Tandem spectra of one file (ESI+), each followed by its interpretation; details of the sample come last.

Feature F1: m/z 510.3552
(98.978;14)
(99.041;13)
(104.106;12) <C5H14NO+>
(105.104;11)
(110.067;11)
(135.110;9)
(138.049;10)
(139.072;12)
(155.008;10)
(167.114;13)
(184.071;100)
(185.075;10)
(233.141;11)
(243.290;9)
(245.145;10)
(265.242;9)
(280.124;9)
(310.271;10) <C19H36NO2+>
(327.286;12) <C20H39O3+>
(335.761;10)
(339.289;13) <C21H39O3+>
(361.338;12)
(366.305;10)
(375.127;10)
(382.450;10)
(389.201;14)
(419.238;10)
(504.351;10)
Interpretation: lysophosphatidylcholine; LPC 17:0; C25H52NO7P; [M+H]+. The spectrum gives chain length, not branching or attachment site. RT = 7.0 min

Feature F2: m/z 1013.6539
(103.116;6)
(104.102;26)
(105.101;6) <C4H13N2O+>
(184.067;8)
(242.751;6)
(260.963;5)
(286.175;6)
(328.300;6) <C23H38N+>
(372.345;6) <C22H46NO3+>
(456.346;5)
(458.268;6)
(459.249;17)
(491.180;10)
(496.338;23)
(497.347;5)
(497.378;6)
(506.277;5)
(518.323;100)
(518.430;8)
(519.323;18)
(520.329;15)
(520.383;6)
(537.554;5)
(600.457;5) <C30H67NO8P+>
(813.238;7)
(855.448;6)
(975.561;8)
(1013.650;18) <C48H100N2NaO14P2+ (precursor)>
Interpretation: Ion formula C48H100N2NaO14P2+; adduct and structure open. Another ion of the same compound would help confirm this. RT = 6.8 min

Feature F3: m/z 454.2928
(81.068;4)
(86.098;8)
(89.053;5)
(95.084;5) <C7H11+>
(97.097;11)
(109.099;5)
(111.108;5)
(123.115;4)
(125.014;5)
(165.157;5)
(191.991;6)
(215.194;5)
(220.054;4)
(221.223;5)
(239.233;6)
(257.247;11) <C16H33O2+>
(275.253;5)
(282.283;11)
(313.273;100) <C19H37O3+>
(314.275;19)
(315.281;7)
(327.713;6)
(338.184;5)
(343.196;4)
(353.155;6)
(385.196;5)
(406.824;5)
(436.283;5) <C21H43NO6P+>
Interpretation: Level 3: LPE 16:0 | C21H44NO7P | [M+H]+. RT = 6.6 min

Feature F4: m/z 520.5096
(59.036;6)
(75.971;5)
(90.969;6)
(97.083;8)
(107.078;7)
(109.091;6)
(135.111;6)
(150.921;5)
(237.242;6)
(249.111;5)
(252.267;31) <C17H34N+>
(253.275;7)
(256.261;6) <C16H34NO+>
(257.258;5)
(259.085;6)
(261.112;6)
(264.267;100) <C18H34N+>
(265.272;29)
(282.282;21)
(282.334;5)
(283.293;6)
(284.295;10) <C18H38NO+>
(292.185;6)
(292.916;7)
(298.265;6)
(311.295;6) <C20H39O2+>
(344.328;7)
(517.382;7)
Interpretation: Fragments are those of a ceramide. Mass fits Cer 18:1;O2/16:0, C34H67NO3, as [M+H-H2O]+. Double-bond positions are not determined. RT = 12.5 min

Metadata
Study organism: Homo sapiens
Instrument: maXis
Preparation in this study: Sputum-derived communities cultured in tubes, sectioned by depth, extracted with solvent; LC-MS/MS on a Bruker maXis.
Treatment: tobramycin
Material: sputum culture section
Project: 3D WinCF Tubes
Keywords: cystic fibrosis
